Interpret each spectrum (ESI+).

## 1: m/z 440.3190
115.075 100 C6H11O2+
117.090 51 C6H13O2+
175.132 20 C9H19O3+
97.064 18 C6H9O+
131.069 8 C6H11O3+
173.116 7 C9H17O3+
233.173 6 C12H25O4+
231.158 6 C12H23O4+
440.314 4 C21H46NO8+ precursor
103.075 4
99.080 3
101.095 3
132.073 3
89.059 2
87.080 2
159.065 2
133.085 2
-> Likely formula C21H42O8 ([M+NH4]+, ion C21H46NO8+). Likely class: Organooxygen compounds. tR 418 s.
Candidates for C21H42O8 [M+NH4]+, with the chance of each: CC(O)COC(C)COC(C)COC(C)COC(C)COC(C)COCC1CO1 (in silico): 0.13; not listed: 0.87

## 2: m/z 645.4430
645.446 100 C37H61N2O7+ precursor
585.422 49 C35H57N2O5+ loss of C2H4O2
264.231 26 C17H30NO+
246.220 18 C17H28N+
567.412 15 C35H55N2O4+ loss of C2H6O3
89.059 10
585.305 7
508.375 6 C33H50NO3+ loss of C4H11NO4
541.267 5
133.085 4
103.075 4 C5H11O2+
133.100 4 C10H13+
401.190 3
147.101 3 C7H15O3+
140.106 3 C8H14NO+
119.085 3 C9H11+
153.114 2
627.348 2
-> Ion formula C37H61N2O7+; adduct and structure open. tR 423 s.

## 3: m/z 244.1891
226.179 100 C13H24NO2+ loss of H2O
180.173 27 C12H22N+ loss of CH2O2 + H2O
163.147 14 C12H19+ loss of CH7NO3
81.069 7 C6H9+ loss of C7H17NO3
83.085 6 C6H11+ loss of C7H15NO3
95.085 6 C7H11+ loss of C6H15NO3
107.085 6 C8H11+ loss of C5H15NO3
181.157 6 C12H21O+ loss of CH5NO2
198.184 5 C12H24NO+ loss of CH2O2
208.168 5 C13H22NO+ loss of 2 H2O
121.100 5 C9H13+ loss of C4H13NO3
97.100 5 C7H13+ loss of C6H13NO3
173.131 4 C13H17+ loss of H9NO3
93.069 3
111.080 2
124.111 2
97.064 2
-> Likely formula C13H25NO3 ([M+H]+, ion C13H26NO3+). Likely class: Fatty Acyls. tR 428 s.
Candidates for C13H25NO3 [M+H]+, with the chance of each: 13-amino-13-oxotridecanoic acid, NC(=O)CCCCCCCCCCCC(=O)O (in silico): 0.21; not listed: 0.79

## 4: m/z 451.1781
159.064 100 C7H11O4+
275.111 11 C12H19O7+ loss of C7H12O5
117.054 10 C5H9O3+
89.059 5 C4H9O2+
143.069 4 C7H11O3+
233.100 3
133.085 3
99.043 2
-> Ion formula C19H31O12+; adduct and structure open. Likely class: Carboxylic acids and derivatives. tR 427 s.

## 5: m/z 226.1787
226.179 100 C13H24NO2+ precursor
180.173 51 C12H22N+ loss of CH2O2
163.147 21 C12H19+ loss of CH5NO2
208.168 21 C13H22NO+ loss of H2O
81.069 16 C6H9+ loss of C7H15NO2
83.085 15 C6H11+ loss of C7H13NO2
95.085 14 C7H11+ loss of C6H13NO2
107.085 11 C8H11+ loss of C5H13NO2
121.100 10 C9H13+ loss of C4H11NO2
97.100 10 C7H13+ loss of C6H11NO2
181.157 7 C12H21O+ loss of CH3NO
198.184 7
173.131 6 C13H17+ loss of 2 H2O + NH3
93.069 6 C7H9+ loss of C6H15NO2
124.111 5 C8H14N+ loss of C5H10O2
111.080 4 C7H11O+ loss of C6H13NO
97.064 4 C6H9O+ loss of C7H15NO
110.096 4 C7H12N+ loss of C6H12O2
-> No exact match. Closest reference: Brassylic acid, O=C(O)CCCCCCCCCCCC(=O)O ([M+H-H2O]+ 227.1642), shifted by -0.9840 (+HN -O). That gives C13H24NO2+. Treat the relationship as a lead only. Co-elutes with scan 3, which gives this ion as a fragment: possibly formed in the source. tR 427 s.

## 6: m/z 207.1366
207.136 100 C13H19O2+ precursor
147.116 65 C11H15+ loss of C2H4O2
189.126 57 C13H17O+ loss of H2O
119.085 28 C9H11+ loss of C4H8O2
105.069 23 C8H9+ loss of C5H10O2
156.092 19 C12H12+•
145.100 17 C11H13+ loss of C2H6O2
147.079 17 C10H11O+ loss of C3H8O
174.103 15 C12H14O+•
121.100 15 C9H13+ loss of C4H6O2
131.085 14 C10H11+ loss of C3H8O2
107.085 10 C8H11+ loss of C5H8O2
163.111 10 C11H15O+ loss of C2H4O
143.085 10 C11H11+ loss of C2H8O2
171.116 9 C13H15+ loss of 2 H2O
165.090 8 C10H13O2+ loss of C3H6
133.100 8 C10H13+ loss of C3H6O2
151.074 8 C9H11O2+ loss of C4H8
-> Ion formula C13H19O2+; adduct and structure open. tR 418 s.

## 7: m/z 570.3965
570.398 100 C31H56NO8+ precursor
534.375 20 C31H52NO6+ loss of 2 H2O
552.387 19 C31H54NO7+ loss of H2O
478.349 15 C28H48NO5+ loss of C3H8O3
328.210 10 C17H30NO5+
516.365 9 C31H50NO5+ loss of 3 H2O
156.101 9 C8H14NO2+
460.339 8 C28H46NO4+ loss of C3H10O4
254.173 7 C14H24NO3+
208.168 7 C13H22NO+
496.360 7 C28H50NO6+ loss of C3H6O2
282.205 7 C16H28NO3+
210.147 7 C12H20NO2+
196.132 4 C11H18NO2+
95.085 4 C7H11+
310.199 4 C17H28NO4+
322.235 4 C19H32NO3+
284.184 3 C15H26NO4+
-> Likely formula C31H55NO8 ([M+H]+, ion C31H56NO8+). tR 420 s.

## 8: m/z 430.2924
430.292 100 C26H40NO4+ precursor
96.080 93 C6H10N+
112.075 87 C6H10NO+
95.048 16 C6H7O+
109.064 16 C7H9O+
93.069 13 C7H9+
107.085 11 C8H11+
121.064 11 C8H9O+
81.033 11 C5H5O+
124.075 9 C7H10NO+
109.100 9 C8H13+
121.100 9 C9H13+
119.085 9 C9H11+
81.069 8 C6H9+
126.090 8 C7H12NO+
95.085 7 C7H11+
94.064 7 C6H8N+
145.100 6 C11H13+
-> Ion formula C26H40NO4+; adduct and structure open. tR 413 s.

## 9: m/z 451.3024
143.069 100 C7H11O3+
125.059 46 C7H9O2+
83.049 40 C5H7O+
95.085 23 C7H11+
81.069 20 C6H9+
109.100 18 C8H13+
97.064 18 C6H9O+
93.069 17 C7H9+
121.100 16 C9H13+
159.064 15 C7H11O4+
291.230 14 C19H31O2+ loss of C7H12O4
119.085 14 C9H11+
107.085 13 C8H11+
133.100 13 C10H13+
137.095 13 C9H13O+
189.162 12 C14H21+
135.116 11 C10H15+
247.204 10 C17H27O+
-> Ion formula C26H43O6+; adduct and structure open. tR 423 s.

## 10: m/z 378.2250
378.225 100 C21H32NO5+ precursor
294.168 46 C16H24NO4+ loss of C5H8O
169.085 44 C9H13O3+
85.064 44 C5H9O+
276.158 27 C16H22NO3+ loss of C5H10O2
232.168 5 C15H22NO+ loss of C6H10O4
360.215 5 C21H30NO4+ loss of H2O
250.179 4 C15H24NO2+ loss of C6H8O3
210.148 4 C12H20NO2+ loss of C9H12O3
151.074 3 C9H11O2+
162.090 3 C10H12NO+
97.064 3 C6H9O+
95.085 3 C7H11+
107.085 3 C8H11+
234.148 3 C14H20NO2+ loss of C7H12O3
190.121 3 C12H16NO+ loss of C9H16O4
123.079 2 C8H11O+
258.147 2 C16H20NO2+ loss of C5H12O3
-> Ion formula C21H32NO5+; adduct and structure open. tR 428 s.

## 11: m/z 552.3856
552.388 100 C31H54NO7+ precursor
534.376 25 C31H52NO6+ loss of H2O
310.199 18 C17H28NO4+
236.163 17 C14H22NO2+
516.365 17 C31H50NO5+ loss of 2 H2O
442.329 10 C28H44NO3+ loss of C3H10O4
95.085 9 C7H11+
460.340 9 C28H46NO4+ loss of C3H8O3
156.101 7 C8H14NO2+
282.205 7 C16H28NO3+
147.116 6 C11H15+
208.168 5 C13H22NO+
196.132 4 C11H18NO2+
322.236 4 C19H32NO3+
498.355 4 C31H48NO4+ loss of 3 H2O
119.085 3 C9H11+
109.100 3 C8H13+
107.085 3 C8H11+
-> Ion formula C31H54NO7+; adduct and structure open. tR 426 s.

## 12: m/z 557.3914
557.394 100 C33H53N2O5+ precursor
136.075 22 C8H10NO+
539.383 20
138.090 16 C8H12NO+
521.370 9 C33H49N2O3+ loss of 2 H2O
260.199 5 C17H26NO+
108.080 5 C7H10N+
142.085 5 C7H12NO2+
107.085 5 C8H11+
110.059 3 C6H8NO+
143.089 3
124.075 3 C7H10NO+
93.069 3 C7H9+
162.090 3 C10H12NO+
109.100 2 C8H13+
95.085 2 C7H11+
81.069 2 C6H9+
105.069 2 C8H9+
-> Ion formula C33H53N2O5+; adduct and structure open. tR 428 s.

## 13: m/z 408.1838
117.054 100 C5H9O3+
390.225 71
159.064 69 C7H11O4+
215.090 24 C10H15O5+ loss of C7H15NO5
99.043 18 C5H7O2+
372.215 9
121.100 6 C9H13+
109.101 6 C8H13+
85.065 6 C5H9O+
95.049 5 C6H7O+
107.085 5 C8H11+
93.069 4 C7H9+
81.070 4
171.065 4
105.069 3
133.101 3
145.100 3
119.085 3
-> Likely formula C17H26O10 ([M+NH4]+, ion C17H30NO10+). tR 430 s.

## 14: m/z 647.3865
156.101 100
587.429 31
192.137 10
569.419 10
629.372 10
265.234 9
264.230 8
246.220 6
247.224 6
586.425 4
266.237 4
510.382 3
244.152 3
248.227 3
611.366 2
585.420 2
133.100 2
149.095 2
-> Unassigned. tR 416 s.

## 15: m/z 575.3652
575.366 100 C32H51N2O7+ precursor
557.355 36 C32H49N2O6+ loss of H2O
539.345 12 C32H47N2O5+ loss of 2 H2O
110.096 4 C7H12N+
177.090 2 C11H13O2+
521.335 2 C32H45N2O4+ loss of 3 H2O
98.096 2 C6H12N+
89.059 2
152.142 2 C10H18N+
112.111 1 C7H14N+
124.111 1
469.303 1
84.080 1
131.085 1
179.105 1
93.069 1
159.079 1
136.111 1
-> Best ion formula, uncertain: C32H51N2O7+. tR 418 s.

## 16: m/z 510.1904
381.149 100 C15H29N2O5S2+ loss of C5H7NO3
177.032 94
278.123 55
205.993 49
492.285 49
269.024 48
435.159 47 C18H31N2O6S2+ loss of C2H5NO2
165.998 42
233.987 33 C7H8NO4S2+
251.998 32 C7H10NO5S2+
130.049 30 C5H8NO3+
159.064 14 C7H11O4+
131.044 13 C4H7N2O3+
231.042 11
160.005 11 C5H6NO3S+
84.044 11 C4H6NO+
430.273 10
107.085 10 C8H11+
-> Likely formula C20H35N3O8S2 ([M+H]+, ion C20H36N3O8S2+). Likely class: Carboxylic acids and derivatives. tR 429 s.

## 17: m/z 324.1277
212.003 100 C5H10NO4S2+ loss of C8H16
194.977 70 C5H7O4S2+ loss of C8H19N
120.011 54 C3H6NO2S+
165.998 39 C4H8NO2S2+ loss of C9H18O2
324.127 37 C13H26NO4S2+ precursor
122.956 19 C2H3O2S2+
151.982 19 C3H6NO2S2+ loss of C10H20O2
193.993 13 C5H8NO3S2+ loss of C8H18O
278.122 12 C12H24NO2S2+ loss of CH2O2
111.116 12 C8H15+
143.088 7 C8H15S+ loss of C5H11NO4S
94.961 7 CH3OS2+
78.967 3
129.126 2
166.982 2
104.946 2
192.137 2
-> Likely formula C13H25NO4S2 ([M+H]+, ion C13H26NO4S2+). Likely class: Carboxylic acids and derivatives. tR 423 s.
Candidates for C13H25NO4S2 [M+H]+, with the chance of each: CCCCCCCCOC(=O)CSSCC(N)C(=O)O (in silico): 0.14; CCCCC(CC)COC(=O)CSSCC(N)C(=O)O (in silico): 0.05; not listed: 0.81

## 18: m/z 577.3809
577.380 100 C32H53N2O7+ precursor
559.371 64 C32H51N2O6+ loss of H2O
541.360 12 C32H49N2O5+ loss of 2 H2O
437.298 7 C24H41N2O5+ loss of C8H12O2
198.147 6 C11H20NO2+
529.360 4 C31H49N2O5+ loss of CH4O2
170.153 4 C10H20NO+
523.349 2
465.294 2
177.090 1
-> Best ion formula, uncertain: C32H53N2O7+. tR 422 s.

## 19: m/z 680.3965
156.101 100 C8H14NO2+
680.398 18 C36H58NO11+ precursor
662.385 17 C36H56NO10+ loss of H2O
644.374 4
546.339 3
244.153 3
528.329 3
-> Best ion formula, uncertain: C36H58NO11+. tR 425 s.

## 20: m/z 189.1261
189.126 100 C13H17O+ precursor
171.116 57 C13H15+ loss of H2O
156.092 21 C12H12+•
145.100 15 C11H13+ loss of C2H4O
159.116 12 C12H15+ loss of CH2O
147.116 12 C11H15+ loss of C2H2O
119.085 7 C9H11+ loss of C4H6O
174.103 5
105.069 4 C8H9+ loss of C5H8O
147.079 4 C10H11O+ loss of C3H6
143.085 3 C11H11+ loss of C2H6O
133.100 3 C10H13+ loss of C3H4O
131.084 2 C10H11+ loss of C3H6O
133.064 2
161.131 2
141.068 2
117.069 1
130.077 1
-> Ion formula C13H17O+; adduct and structure open. tR 417 s.

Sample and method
Source given for the study: environmental samples
MS platform: Q Exactive
Material: sea spray aerosol
Time: time point A
Setting: BEAST 2018 mesocosm experiment
Bloom: 2
Data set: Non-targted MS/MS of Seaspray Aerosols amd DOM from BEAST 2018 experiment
Keywords: DOM, Seaspray, Aerosol
